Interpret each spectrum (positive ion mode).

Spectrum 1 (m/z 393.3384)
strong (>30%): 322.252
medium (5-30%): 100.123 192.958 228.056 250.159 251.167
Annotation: Unassigned. Retention 3.4 min. CE 50.

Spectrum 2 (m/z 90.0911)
strong (>30%): 44.049 [C2H6N+] 72.081 [C4H10N+] 90.091 [C4H12NO+ (precursor)]
Annotation: C4H12NO+; most likely C4H11NO as [M+H]+. No structure assigned. Likely class: Organonitrogen compounds. Estimated probability 0.99. Retention 3.3 min. CE 50.
Chance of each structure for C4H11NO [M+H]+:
2-(ethylamino)ethanol, CCNCCO 27%
Dimethylethanolamine, CN(C)CCO 25%
3-(methylamino)propan-1-ol, CNCCCO 5%
not listed 43%

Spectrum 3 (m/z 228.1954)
strong (>30%): 55.054 [C4H7+] 57.070 [C4H9+] 60.081 [C3H10N+] 67.054 [C5H7+] 94.927 95.086 [C7H11+]
Annotation: Composition C13H26NO2+; not identified further. Estimated probability 1.00. Retention 3.4 min. CE 50.

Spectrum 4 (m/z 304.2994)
strong (>30%): 58.065 [C3H8N+] 91.054 [C7H7+] 304.300 [C21H38N+ (precursor)]
medium (5-30%): 212.237 [C14H30N+]
Annotation: Composition C21H38N+; not identified further. Likely class: Benzene and substituted derivatives. Estimated probability 1.00. Retention 3.4 min. CE 50.

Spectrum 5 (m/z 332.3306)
strong (>30%): 58.065 [C3H8N+] 91.054 [C7H7+] 332.331 [C23H42N+ (precursor)]
medium (5-30%): 240.268 [C16H34N+]
Annotation: [M]+ of C23H42N: Benzyl-dimethyl-tetradecylammonium, CCCCCCCCCCCCCC[N+](C)(C)Cc1ccccc1, or an isomer much like it. Likely class: Benzene and substituted derivatives. Estimated probability 0.97. Retention 3.4 min. CE 50.
Chance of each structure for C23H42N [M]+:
Benzyl-dimethyl-tetradecylammonium, CCCCCCCCCCCCCC[N+](C)(C)Cc1ccccc1 97%
not listed 3%

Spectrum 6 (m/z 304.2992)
strong (>30%): 58.065 [C3H8N+] 91.054 [C7H7+] 304.299 [C21H38N+ (precursor)]
medium (5-30%): 212.237 [C14H30N+]
weak (<5%): 212.215
Annotation: [M]+ of C21H38N: Benzododecinium, CCCCCCCCCCCC[N+](C)(C)Cc1ccccc1, or an isomer much like it. Likely class: Benzene and substituted derivatives. Estimated probability 0.97. Retention 3.3 min. CE 50.
Chance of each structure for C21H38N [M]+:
Benzododecinium, CCCCCCCCCCCC[N+](C)(C)Cc1ccccc1 97%
not listed 3%

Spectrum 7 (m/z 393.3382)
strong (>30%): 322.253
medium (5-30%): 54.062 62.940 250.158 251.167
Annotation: Not annotated. Retention 3.4 min. CE 50.

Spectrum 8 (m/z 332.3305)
strong (>30%): 58.065 [C3H8N+] 91.054 [C7H7+] 332.331 [C23H42N+ (precursor)]
medium (5-30%): 240.269 [C16H34N+]
Annotation: Composition C23H42N+; not identified further. Likely class: Benzene and substituted derivatives. Estimated probability 1.00. Retention 3.3 min. CE 50.

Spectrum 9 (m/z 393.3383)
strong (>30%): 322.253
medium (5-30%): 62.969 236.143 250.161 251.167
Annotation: Not annotated. Retention 3.3 min. CE 50.

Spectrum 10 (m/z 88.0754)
strong (>30%): 70.065 [C4H8N+] 88.076 [C4H10NO+ (precursor)]
medium (5-30%): 42.034 [C2H4N+] 43.018 [C2H3O+] 54.924
Annotation: C4H10NO+; most likely C4H9NO as [M+H]+. No structure assigned. Estimated probability 0.91. Retention 3.4 min. CE 50.
Chance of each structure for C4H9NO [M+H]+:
Dimethylacetamide, CC(=O)N(C)C 15%
N-ethylacetamide, CCNC(C)=O 6%
2-(1-Aziridinyl)ethanol, OCCN1CC1 4%
not listed 75%

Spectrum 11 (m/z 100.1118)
strong (>30%): 55.054 [C4H7+] 83.086 [C6H11+] 100.112 [C6H14N+ (precursor)]
Annotation: Composition C6H14N+; not identified further. Estimated probability 1.00. Retention 3.4 min. CE 50.

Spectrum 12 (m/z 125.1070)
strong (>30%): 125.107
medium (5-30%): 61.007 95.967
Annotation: Composition C7H13N2+; not identified further. This ion alone may not settle the call. Estimated probability 0.90. Retention 3.3 min. CE 50.

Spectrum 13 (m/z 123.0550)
strong (>30%): 123.055 [C6H7N2O+ (precursor)]
medium (5-30%): 56.016 76.094 80.050 [C5H6N+] 96.045 [C5H6NO+]
Annotation: C6H7N2O+; most likely C6H6N2O as [M+H]+. No structure assigned. Estimated probability 0.97. Retention 3.4 min. CE 50.
Chance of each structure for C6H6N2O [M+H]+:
Nicotinamide, NC(=O)c1cccnc1 30%
Isonicotinamide, NC(=O)c1ccncc1 25%
not listed 45%

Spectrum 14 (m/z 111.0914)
strong (>30%): 111.092 [C6H11N2+ (precursor)]
medium (5-30%): 70.065 [C4H8N+]
weak (<5%): 42.034 [C2H4N+] 91.006 100.012
Annotation: Composition C6H11N2+; not identified further. Estimated probability 0.99. Retention 3.4 min. CE 50.

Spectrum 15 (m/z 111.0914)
strong (>30%): 111.092 [C6H11N2+ (precursor)]
medium (5-30%): 70.065 [C4H8N+]
weak (<5%): 43.041 91.006
Annotation: Composition C6H11N2+; not identified further. Estimated probability 0.98. Retention 3.3 min. CE 50.

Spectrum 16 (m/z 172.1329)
strong (>30%): 44.066 67.054 [C5H7+] 71.943 109.101 [C8H13+] 161.010
Annotation: Composition C9H18NO2+; not identified further. Estimated probability 0.99. Retention 3.3 min. CE 50.

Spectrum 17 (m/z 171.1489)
strong (>30%): 46.065 [C2H8N+] 72.044 [C3H6NO+] 83.086 [C6H11+] 89.071 [C3H9N2O+] 171.149 [C9H19N2O+ (precursor)]
medium (5-30%): 49.898 55.054 [C4H7+] 89.964
Annotation: 3-Cyclohexyl-1,1-dimethylurea, CN(C)C(=O)NC1CCCCC1; C9H18N2O, [M+H]+. No standard was run. Likely class: Organic carbonic acids and derivatives. Estimated probability 0.92. Retention 3.4 min. CE 50.
Chance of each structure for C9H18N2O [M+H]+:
3-Cyclohexyl-1,1-dimethylurea, CN(C)C(=O)NC1CCCCC1 92%
not listed 8%

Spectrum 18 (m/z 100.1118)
strong (>30%): 83.085 [C6H11+] 100.112 [C6H14N+ (precursor)]
medium (5-30%): 55.054 [C4H7+] 80.870
Annotation: Composition C6H14N+; not identified further. Estimated probability 1.00. Retention 3.3 min. CE 50.

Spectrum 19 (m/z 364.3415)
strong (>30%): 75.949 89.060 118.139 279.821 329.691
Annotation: No annotation. Retention 3.3 min. CE 50.

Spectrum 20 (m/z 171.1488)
strong (>30%): 46.065 [C2H8N+] 72.044 [C3H6NO+] 89.071 [C3H9N2O+] 171.149 [C9H19N2O+ (precursor)]
medium (5-30%): 55.054 [C4H7+] 83.086 [C6H11+]
Annotation: 3-Cyclohexyl-1,1-dimethylurea, CN(C)C(=O)NC1CCCCC1; C9H18N2O, [M+H]+. No standard was run. Estimated probability 0.92. Retention 3.3 min. CE 50.
Chance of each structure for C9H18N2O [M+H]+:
3-Cyclohexyl-1,1-dimethylurea, CN(C)C(=O)NC1CCCCC1 92%
not listed 8%

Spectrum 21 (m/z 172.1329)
strong (>30%): 49.007 [C4H+] 67.054 [C5H7+] 109.101 [C8H13+]
medium (5-30%): 40.942
Annotation: Composition C9H18NO2+; not identified further. Estimated probability 0.98. Retention 3.4 min. CE 50.

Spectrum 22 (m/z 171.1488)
strong (>30%): 46.065 [C2H8N+] 55.054 [C4H7+] 72.044 [C3H6NO+] 89.071 [C3H9N2O+] 171.151 [C9H19N2O+ (precursor)]
medium (5-30%): 83.085 [C6H11+] 166.993
Annotation: 3-Cyclohexyl-1,1-dimethylurea, CN(C)C(=O)NC1CCCCC1; C9H18N2O, [M+H]+. No standard was run. Likely class: Organic carbonic acids and derivatives. Estimated probability 0.92. Retention 3.4 min. CE 50.
Chance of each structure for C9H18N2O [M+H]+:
3-Cyclohexyl-1,1-dimethylurea, CN(C)C(=O)NC1CCCCC1 92%
not listed 8%

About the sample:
Mass spectrometer: Thermo Orbitrap Exploris 240
Run type: blank
Dataset: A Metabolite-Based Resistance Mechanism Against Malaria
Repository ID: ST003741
